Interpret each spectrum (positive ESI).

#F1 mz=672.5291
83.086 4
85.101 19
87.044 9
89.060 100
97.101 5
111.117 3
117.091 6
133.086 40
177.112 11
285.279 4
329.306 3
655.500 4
Likely formula C34H70O11 ([M+NH4]+, ion C34H74NO11+). Eluted at 431 s.
Fragment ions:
177.112 = C8H17O4+
133.086 = C6H13O3+
117.091 = C6H13O2+
97.101 = C7H13+
89.060 = C4H9O2+
87.044 = C4H7O2+
85.101 = C6H13+
83.086 = C6H11+

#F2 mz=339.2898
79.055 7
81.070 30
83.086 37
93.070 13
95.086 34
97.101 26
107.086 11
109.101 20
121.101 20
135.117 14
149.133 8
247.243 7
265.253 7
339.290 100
The ion is C21H39O3+. Class: Glycerolipids. Eluted at 439 s.
Fragment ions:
339.290 = precursor
265.253 = C18H33O+ (C3H6O2 lost)
247.243 = C18H31+ (C3H8O3 lost)
149.133 = C11H17+ (C10H22O3 lost)
135.117 = C10H15+
109.101 = C8H13+
107.086 = C8H11+
97.101 = C7H13+
95.086 = C7H11+
93.070 = C7H9+
83.086 = C6H11+
81.070 = C6H9+
79.055 = C6H7+

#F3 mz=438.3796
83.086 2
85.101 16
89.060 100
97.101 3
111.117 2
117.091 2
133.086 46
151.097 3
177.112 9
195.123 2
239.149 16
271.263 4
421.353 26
Likely formula C23H48O6 ([M+NH4]+, ion C23H52NO6+). Eluted at 418 s.
Chance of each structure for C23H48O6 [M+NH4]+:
30% 2-[2-[2-[2-(2-tridecoxyethoxy)ethoxy]ethoxy]ethoxy]ethanol, CCCCCCCCCCCCCOCCOCCOCCOCCOCCO
70% other
Fragment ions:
421.353 = C23H49O6+ (NH3 lost)
239.149 = C10H23O6+ (C13H29N lost)
85.101 = C6H13+

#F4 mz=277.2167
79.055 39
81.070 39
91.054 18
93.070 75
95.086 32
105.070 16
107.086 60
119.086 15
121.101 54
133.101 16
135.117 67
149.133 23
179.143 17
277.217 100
The ion is C18H29O2+. Eluted at 432 s.
Fragment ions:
277.217 = precursor
179.143 = C12H19O+ (C6H10O lost)
149.133 = C11H17+ (C7H12O2 lost)
135.117 = C10H15+ (C8H14O2 lost)
133.101 = C10H13+ (C8H16O2 lost)
119.086 = C9H11+ (C9H18O2 lost)
107.086 = C8H11+ (C10H18O2 lost)
105.070 = C8H9+ (C10H20O2 lost)
95.086 = C7H11+ (C11H18O2 lost)
93.070 = C7H9+ (C11H20O2 lost)
91.054 = C7H7+ (C11H22O2 lost)
81.070 = C6H9+ (C12H20O2 lost)
79.055 = C6H7+ (C12H22O2 lost)

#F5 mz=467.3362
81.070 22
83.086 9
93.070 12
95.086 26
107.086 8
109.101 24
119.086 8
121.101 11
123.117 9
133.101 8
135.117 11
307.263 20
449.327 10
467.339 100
Level 4: C27H47O6+. Eluted at 425 s.
Fragment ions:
467.339 = precursor
449.327 = C27H45O5+ (H2O lost)
307.263 = C20H35O2+ (C7H12O4 lost)
135.117 = C10H15+
133.101 = C10H13+
123.117 = C9H15+
119.086 = C9H11+
109.101 = C8H13+
107.086 = C8H11+
95.086 = C7H11+
93.070 = C7H9+
83.086 = C6H11+
81.070 = C6H9+

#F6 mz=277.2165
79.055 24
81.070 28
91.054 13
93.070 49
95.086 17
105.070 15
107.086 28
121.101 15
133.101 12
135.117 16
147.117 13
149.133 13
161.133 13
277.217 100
The ion is C18H29O2+. Eluted at 437 s.
Fragment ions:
277.217 = precursor
161.133 = C12H17+ (C6H12O2 lost)
149.133 = C11H17+ (C7H12O2 lost)
147.117 = C11H15+ (C7H14O2 lost)
135.117 = C10H15+ (C8H14O2 lost)
133.101 = C10H13+ (C8H16O2 lost)
107.086 = C8H11+ (C10H18O2 lost)
105.070 = C8H9+ (C10H20O2 lost)
95.086 = C7H11+ (C11H18O2 lost)
93.070 = C7H9+ (C11H20O2 lost)
91.054 = C7H7+ (C11H22O2 lost)
81.070 = C6H9+ (C12H20O2 lost)
79.055 = C6H7+ (C12H22O2 lost)

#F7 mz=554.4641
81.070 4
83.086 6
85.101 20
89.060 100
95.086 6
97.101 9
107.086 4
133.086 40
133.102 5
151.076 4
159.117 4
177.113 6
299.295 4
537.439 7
Likely formula C29H60O8 ([M+NH4]+, ion C29H64NO8+). Eluted at 445 s.
Chance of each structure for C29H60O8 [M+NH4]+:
48% CCCCCCCCCCCCCCCOCCOCCOCCOCCOCCOCCOCCO
52% other
Fragment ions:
537.439 = C29H61O8+ (NH3 lost)
299.295 = C19H39O2+
151.076 = C9H11O2+
133.102 = C10H13+
107.086 = C8H11+
97.101 = C7H13+
95.086 = C7H11+
85.101 = C6H13+
83.086 = C6H11+
81.070 = C6H9+

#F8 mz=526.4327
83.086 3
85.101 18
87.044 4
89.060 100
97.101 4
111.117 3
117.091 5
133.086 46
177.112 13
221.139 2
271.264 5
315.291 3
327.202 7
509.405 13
Likely formula C27H56O8 ([M+NH4]+, ion C27H60NO8+). Eluted at 414 s.
Chance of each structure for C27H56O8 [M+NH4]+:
19% CCCCCCCCCCCCCOCCOCCOCCOCCOCCOCCOCCO
10% CCCCCCCCCCCC(C)OCCOCCOCCOCCOCCOCCOCCO (in silico)
71% other
Fragment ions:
509.405 = C27H57O8+ (NH3 lost)
327.202 = C14H31O8+ (C13H29N lost)
271.264 = C17H35O2+
117.091 = C6H13O2+
87.044 = C4H7O2+
85.101 = C6H13+

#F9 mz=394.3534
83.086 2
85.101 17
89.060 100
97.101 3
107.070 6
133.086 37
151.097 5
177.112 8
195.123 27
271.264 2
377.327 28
Likely formula C21H44O5 ([M+NH4]+, ion C21H48NO5+). Class: Organooxygen compounds. Eluted at 418 s.
Chance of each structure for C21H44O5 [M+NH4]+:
13% 2-[2-[2-(2-tridecoxyethoxy)ethoxy]ethoxy]ethanol, CCCCCCCCCCCCCOCCOCCOCCOCCO
6% 2-[2-[2-(2-tridecan-7-yloxyethoxy)ethoxy]ethoxy]ethanol, CCCCCCC(CCCCCC)OCCOCCOCCOCCO
4% CCCCCCCCCCCC(C)OCCOCCOCCOCCO (in silico)
77% other
Fragment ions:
377.327 = C21H45O5+ (NH3 lost)
195.123 = C8H19O5+ (C13H29N lost)
151.097 = C6H15O4+
107.070 = C4H11O3+
85.101 = C6H13+

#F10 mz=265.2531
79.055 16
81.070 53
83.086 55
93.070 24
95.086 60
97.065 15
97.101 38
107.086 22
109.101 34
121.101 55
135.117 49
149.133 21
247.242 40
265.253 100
The ion is C18H33O+. Eluted at 440 s.
Fragment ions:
265.253 = precursor
247.242 = C18H31+ (H2O lost)
149.133 = C11H17+ (C7H16O lost)
135.117 = C10H15+ (C8H18O lost)
109.101 = C8H13+ (C10H20O lost)
107.086 = C8H11+ (C10H22O lost)
97.101 = C7H13+ (C11H20O lost)
97.065 = C6H9O+ (C12H24 lost)
95.086 = C7H11+ (C11H22O lost)
93.070 = C7H9+ (C11H24O lost)
83.086 = C6H11+ (C12H22O lost)
81.070 = C6H9+ (C12H24O lost)
79.055 = C6H7+ (C12H26O lost)

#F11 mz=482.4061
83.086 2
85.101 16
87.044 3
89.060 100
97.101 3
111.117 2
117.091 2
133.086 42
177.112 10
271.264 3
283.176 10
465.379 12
Likely formula C25H52O7 ([M+NH4]+, ion C25H56NO7+). Class: Organooxygen compounds. Eluted at 415 s.
Chance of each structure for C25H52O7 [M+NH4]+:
30% CCCCCCCCCCCCCOCCOCCOCCOCCOCCOCCO
9% CC(C)CCCCCCCCCCOCCOCCOCCOCCOCCOCCO
61% other
Fragment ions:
465.379 = C25H53O7+ (NH3 lost)
283.176 = C12H27O7+ (C13H29N lost)
85.101 = C6H13+

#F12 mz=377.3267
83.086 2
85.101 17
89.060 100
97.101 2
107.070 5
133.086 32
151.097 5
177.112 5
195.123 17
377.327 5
The ion is C21H45O5+. Eluted at 418 s.
Fragment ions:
377.327 = precursor
195.123 = C8H19O5+ (C13H26 lost)
151.097 = C6H15O4+
107.070 = C4H11O3+
85.101 = C6H13+

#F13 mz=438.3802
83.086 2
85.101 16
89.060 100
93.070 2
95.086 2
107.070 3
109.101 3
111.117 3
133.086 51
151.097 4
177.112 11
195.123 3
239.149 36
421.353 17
Likely formula C23H48O6 ([M+NH4]+, ion C23H52NO6+). Class: Organooxygen compounds. Eluted at 412 s.
Chance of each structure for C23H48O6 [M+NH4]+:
30% 2-[2-[2-[2-(2-tridecoxyethoxy)ethoxy]ethoxy]ethoxy]ethanol, CCCCCCCCCCCCCOCCOCCOCCOCCOCCO
70% other
Fragment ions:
421.353 = C23H49O6+ (NH3 lost)
239.149 = C10H23O6+ (C13H29N lost)
151.097 = C6H15O4+
85.101 = C6H13+

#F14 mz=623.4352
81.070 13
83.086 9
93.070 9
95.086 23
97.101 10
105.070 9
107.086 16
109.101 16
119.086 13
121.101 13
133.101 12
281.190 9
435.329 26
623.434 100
The ion is C39H59O6+. Eluted at 407 s.
Fragment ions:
623.434 = precursor
435.329 = C30H43O2+ (C9H16O4 lost)
281.190 = C20H25O+
133.101 = C10H13+
119.086 = C9H11+
109.101 = C8H13+
107.086 = C8H11+
105.070 = C8H9+
97.101 = C7H13+
95.086 = C7H11+
93.070 = C7H9+
83.086 = C6H11+
81.070 = C6H9+

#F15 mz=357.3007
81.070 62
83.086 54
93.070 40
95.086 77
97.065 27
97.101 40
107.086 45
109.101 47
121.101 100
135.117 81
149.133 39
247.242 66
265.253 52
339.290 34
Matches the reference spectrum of MG 18:1: C21H40O4, ion [M+H]+. Eluted at 433 s.
Fragment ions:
339.290 = C21H39O3+ (H2O lost)
265.253 = C18H33O+ (C3H8O3 lost)
247.242 = C18H31+ (C3H10O4 lost)
149.133 = C11H17+
135.117 = C10H15+
109.101 = C8H13+
107.086 = C8H11+
97.101 = C7H13+
97.065 = C6H9O+
95.086 = C7H11+
93.070 = C7H9+
83.086 = C6H11+
81.070 = C6H9+

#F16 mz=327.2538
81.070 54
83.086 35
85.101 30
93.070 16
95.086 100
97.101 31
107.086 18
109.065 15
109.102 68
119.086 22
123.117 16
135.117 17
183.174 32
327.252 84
The ion is C19H35O4+. Eluted at 425 s.
Fragment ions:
327.252 = precursor
183.174 = C12H23O+ (C7H12O3 lost)
135.117 = C10H15+ (C9H20O4 lost)
123.117 = C9H15+
119.086 = C9H11+
109.102 = C8H13+
109.065 = C7H9O+
107.086 = C8H11+
97.101 = C7H13+
95.086 = C7H11+
93.070 = C7H9+
85.101 = C6H13+
83.086 = C6H11+
81.070 = C6H9+

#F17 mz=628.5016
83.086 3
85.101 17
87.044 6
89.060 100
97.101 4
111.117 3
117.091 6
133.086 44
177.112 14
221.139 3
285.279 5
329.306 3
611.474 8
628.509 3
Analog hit: Polidocanol | CCCCCCCCCCCCOCCOCCOCCOCCOCCOCCOCCOCCOCCO | [M+NH4]+ | delta +28.0313 | +C2H4. 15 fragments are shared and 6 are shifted. Formula C32H66O10, [M+NH4]+. Reads as C2H4 more (chain two carbons longer, or two methyls). Treat the relationship as a lead only. Eluted at 433 s.
Fragment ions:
611.474 = C32H67O10+ (NH3 lost)
329.306 = C20H41O3+
285.279 = C18H37O2+
221.139 = C10H21O5+
177.112 = C8H17O4+
133.086 = C6H13O3+
117.091 = C6H13O2+
111.117 = C8H15+
97.101 = C7H13+
89.060 = C4H9O2+
87.044 = C4H7O2+
85.101 = C6H13+
83.086 = C6H11+

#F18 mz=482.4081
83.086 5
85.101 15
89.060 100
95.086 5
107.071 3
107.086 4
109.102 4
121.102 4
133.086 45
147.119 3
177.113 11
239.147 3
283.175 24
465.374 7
Likely formula C25H52O7 ([M+NH4]+, ion C25H56NO7+). Eluted at 412 s.
Chance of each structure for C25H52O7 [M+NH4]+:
30% CCCCCCCCCCCCCOCCOCCOCCOCCOCCOCCO
9% CC(C)CCCCCCCCCCOCCOCCOCCOCCOCCOCCO
61% other
Fragment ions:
283.175 = C12H27O7+ (C13H29N lost)
107.086 = C8H11+
95.086 = C7H11+
85.101 = C6H13+
83.086 = C6H11+

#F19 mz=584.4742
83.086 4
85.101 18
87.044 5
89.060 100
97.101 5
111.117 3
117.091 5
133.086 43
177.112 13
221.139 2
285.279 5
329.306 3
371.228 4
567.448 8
The ion is C30H66NO9+. Eluted at 414 s.
Fragment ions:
567.448 = C30H63O9+ (NH3 lost)
285.279 = C18H37O2+
177.112 = C8H17O4+
133.086 = C6H13O3+
117.091 = C6H13O2+
97.101 = C7H13+
89.060 = C4H9O2+
87.044 = C4H7O2+
85.101 = C6H13+
83.086 = C6H11+

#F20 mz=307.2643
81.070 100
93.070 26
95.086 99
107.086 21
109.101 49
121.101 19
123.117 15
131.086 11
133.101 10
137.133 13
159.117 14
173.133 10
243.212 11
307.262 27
The ion is C20H35O2+. Possibly formed in the source. Eluted at 428 s.
Fragment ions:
307.262 = precursor
243.212 = C18H27+ (C2H8O2 lost)
159.117 = C12H15+ (C8H20O2 lost)
137.133 = C10H17+ (C10H18O2 lost)
133.101 = C10H13+ (C10H22O2 lost)
131.086 = C10H11+ (C10H24O2 lost)
123.117 = C9H15+ (C11H20O2 lost)
109.101 = C8H13+ (C12H22O2 lost)
107.086 = C8H11+
95.086 = C7H11+
93.070 = C7H9+
81.070 = C6H9+

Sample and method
Source given for the study: Homo sapiens
Acquired on: Q Exactive
Preparation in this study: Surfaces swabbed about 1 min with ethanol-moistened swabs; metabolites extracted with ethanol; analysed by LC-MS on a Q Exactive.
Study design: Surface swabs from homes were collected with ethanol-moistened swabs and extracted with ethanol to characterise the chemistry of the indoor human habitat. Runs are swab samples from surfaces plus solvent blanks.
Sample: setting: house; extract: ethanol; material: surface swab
Title: Homechem LCMS data
